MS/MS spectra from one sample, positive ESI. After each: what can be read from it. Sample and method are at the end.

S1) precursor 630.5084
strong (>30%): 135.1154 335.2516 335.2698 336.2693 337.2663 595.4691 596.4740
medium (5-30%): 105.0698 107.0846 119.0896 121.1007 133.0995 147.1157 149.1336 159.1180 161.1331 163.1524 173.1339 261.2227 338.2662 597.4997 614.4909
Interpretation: Composition C39H68NO5+; not identified further. Class: Glycerolipids. Estimated probability 0.96. Eluted at 260 s. CE 20.

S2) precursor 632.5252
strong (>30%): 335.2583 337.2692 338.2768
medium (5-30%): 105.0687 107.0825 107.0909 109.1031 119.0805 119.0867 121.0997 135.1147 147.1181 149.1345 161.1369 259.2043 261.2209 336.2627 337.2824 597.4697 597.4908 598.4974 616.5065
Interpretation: Head-group and chain ions give diacylglycerol: DG 18:2_18:3, C39H66O5, [M+NH4]+. Eluted at 272 s. CE 20.

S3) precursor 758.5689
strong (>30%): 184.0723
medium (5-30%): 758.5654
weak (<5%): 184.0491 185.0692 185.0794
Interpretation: PC 34:2, C42H80NO8P, [M+H]+; phosphatidylcholine by its class-specific fragments. Eluted at 265 s. CE 20.

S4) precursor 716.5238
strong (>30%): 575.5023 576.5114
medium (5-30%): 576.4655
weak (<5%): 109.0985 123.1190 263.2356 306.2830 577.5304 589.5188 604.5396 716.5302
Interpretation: Lipid: PE 34:2 (C39H74NO8P, [M+H]+). Eluted at 260 s. CE 20.

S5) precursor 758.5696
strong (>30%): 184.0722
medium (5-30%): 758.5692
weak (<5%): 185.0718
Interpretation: Level 3: PC 34:2 | C42H80NO8P | [M+H]+. Eluted at 272 s. CE 20.

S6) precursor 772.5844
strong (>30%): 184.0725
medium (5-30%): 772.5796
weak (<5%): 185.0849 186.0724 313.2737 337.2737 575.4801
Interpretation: Composition C43H83NO8P+; not identified further. Class: Glycerophospholipids. Estimated probability 0.99. Eluted at 266 s. CE 20.

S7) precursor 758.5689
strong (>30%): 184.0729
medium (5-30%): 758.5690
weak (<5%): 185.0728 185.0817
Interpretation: Level 3: PC 34:2 | C42H80NO8P | [M+H]+. Eluted at 270 s. CE 20.

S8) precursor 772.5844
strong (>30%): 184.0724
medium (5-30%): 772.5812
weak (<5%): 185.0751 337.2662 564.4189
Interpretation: Composition C43H83NO8P+; not identified further. Estimated probability 1.00. Eluted at 265 s. CE 20.

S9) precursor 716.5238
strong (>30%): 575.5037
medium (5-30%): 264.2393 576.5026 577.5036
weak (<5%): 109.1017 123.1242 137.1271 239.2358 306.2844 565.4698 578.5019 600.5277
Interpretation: Level 3: PE 34:2 | C39H74NO8P | [M+H]+. Eluted at 261 s. CE 20.

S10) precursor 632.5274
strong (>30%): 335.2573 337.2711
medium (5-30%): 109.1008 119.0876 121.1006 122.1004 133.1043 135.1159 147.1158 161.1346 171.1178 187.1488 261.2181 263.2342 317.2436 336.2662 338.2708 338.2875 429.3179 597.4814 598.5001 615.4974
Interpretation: Fragments are those of a diacylglycerol. Mass fits DG 18:2_18:3, C39H66O5, as [M+NH4]+. Eluted at 271 s. CE 20.

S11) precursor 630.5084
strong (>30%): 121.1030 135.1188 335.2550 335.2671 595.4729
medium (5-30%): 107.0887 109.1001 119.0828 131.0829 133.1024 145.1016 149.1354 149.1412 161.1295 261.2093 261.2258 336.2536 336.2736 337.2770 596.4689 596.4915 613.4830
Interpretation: Composition C39H68NO5+; not identified further. Class: Glycerolipids. Estimated probability 0.98. Eluted at 261 s. CE 20.

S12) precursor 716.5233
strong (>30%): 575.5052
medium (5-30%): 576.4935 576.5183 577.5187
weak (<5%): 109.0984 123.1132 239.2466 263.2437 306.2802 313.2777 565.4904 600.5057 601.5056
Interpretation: Fragments are those of a phosphatidylethanolamine. Mass fits PE 34:2, C39H74NO8P, as [M+H]+. Eluted at 258 s. CE 20.

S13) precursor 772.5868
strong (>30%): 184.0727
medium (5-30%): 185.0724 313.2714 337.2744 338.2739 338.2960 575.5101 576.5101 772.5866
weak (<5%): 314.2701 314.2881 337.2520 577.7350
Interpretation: Composition C43H83NO8P+; not identified further. Class: Glycerophospholipids. Estimated probability 0.99. Eluted at 263 s. CE 20.

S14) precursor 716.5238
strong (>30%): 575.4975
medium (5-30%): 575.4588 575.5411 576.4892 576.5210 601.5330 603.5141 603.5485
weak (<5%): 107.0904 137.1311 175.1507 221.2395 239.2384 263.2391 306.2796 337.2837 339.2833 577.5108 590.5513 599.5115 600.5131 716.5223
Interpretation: PE 34:2, C39H74NO8P, [M+H]+; phosphatidylethanolamine by its class-specific fragments. Eluted at 261 s. CE 20.

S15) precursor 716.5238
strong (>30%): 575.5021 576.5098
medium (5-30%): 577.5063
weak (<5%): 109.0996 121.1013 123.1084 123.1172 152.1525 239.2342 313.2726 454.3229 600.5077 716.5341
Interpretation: Fragments are those of a phosphatidylethanolamine. Mass fits PE 34:2, C39H74NO8P, as [M+H]+. Eluted at 259 s. CE 20.

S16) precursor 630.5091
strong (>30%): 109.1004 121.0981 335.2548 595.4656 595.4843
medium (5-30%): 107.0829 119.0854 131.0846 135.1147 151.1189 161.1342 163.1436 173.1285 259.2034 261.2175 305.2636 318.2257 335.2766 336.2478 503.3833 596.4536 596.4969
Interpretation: DG 18:3_18:3, C39H64O5, [M+NH4]+; diacylglycerol by its class-specific fragments. Double-bond positions are not determined. Eluted at 262 s. CE 20.

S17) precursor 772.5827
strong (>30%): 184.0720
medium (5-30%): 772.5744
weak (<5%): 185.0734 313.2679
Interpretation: Composition C43H83NO8P+; not identified further. Estimated probability 0.99. Eluted at 267 s. CE 20.

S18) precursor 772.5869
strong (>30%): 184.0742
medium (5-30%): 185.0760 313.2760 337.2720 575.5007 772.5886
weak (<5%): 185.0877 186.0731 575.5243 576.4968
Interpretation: Composition C43H83NO8P+; not identified further. Class: Glycerophospholipids. Estimated probability 0.99. Eluted at 264 s. CE 20.

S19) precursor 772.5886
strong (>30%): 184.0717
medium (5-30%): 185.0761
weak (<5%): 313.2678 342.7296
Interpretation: Composition C43H83NO8P+; not identified further. Class: Glycerophospholipids. Estimated probability 0.99. Eluted at 266 s. CE 20.

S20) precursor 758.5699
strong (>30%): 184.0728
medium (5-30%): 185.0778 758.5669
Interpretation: Level 3: PC 34:2 | C42H80NO8P | [M+H]+. Eluted at 269 s. CE 20.

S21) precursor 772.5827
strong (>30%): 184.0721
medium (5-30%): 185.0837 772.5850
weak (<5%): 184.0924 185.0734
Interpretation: Composition C43H83NO8P+; not identified further. Class: Glycerophospholipids. Estimated probability 0.99. Eluted at 268 s. CE 20.

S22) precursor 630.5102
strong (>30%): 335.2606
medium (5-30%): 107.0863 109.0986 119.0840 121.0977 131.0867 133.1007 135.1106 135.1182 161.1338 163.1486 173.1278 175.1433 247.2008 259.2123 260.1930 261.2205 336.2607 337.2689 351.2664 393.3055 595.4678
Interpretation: Composition C39H68NO5+; not identified further. Class: Glycerolipids. Estimated probability 0.98. Eluted at 258 s. CE 20.

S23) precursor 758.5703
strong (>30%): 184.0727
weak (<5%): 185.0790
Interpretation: Fragments are those of a phosphatidylcholine. Mass fits PC 34:2, C42H80NO8P, as [M+H]+. Only the total of carbons and double bonds is known. Eluted at 271 s. CE 20.

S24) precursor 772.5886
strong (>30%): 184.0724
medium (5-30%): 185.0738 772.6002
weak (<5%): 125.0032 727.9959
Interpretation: Composition C43H83NO8P+; not identified further. Class: Glycerophospholipids. Estimated probability 0.99. Eluted at 267 s. CE 20.

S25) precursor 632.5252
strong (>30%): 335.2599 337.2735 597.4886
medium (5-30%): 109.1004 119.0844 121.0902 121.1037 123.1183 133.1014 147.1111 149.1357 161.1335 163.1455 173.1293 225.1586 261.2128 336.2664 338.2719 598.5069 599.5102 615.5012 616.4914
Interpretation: Composition C39H70NO5+; not identified further. Class: Glycerolipids. Estimated probability 1.00. Eluted at 272 s. CE 20.

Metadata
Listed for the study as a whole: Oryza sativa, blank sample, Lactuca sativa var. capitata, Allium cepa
MS platform: Waters Xevo G2 Q-Tof
Sample metadata: organism: Arctium lappa; tissue: root
Data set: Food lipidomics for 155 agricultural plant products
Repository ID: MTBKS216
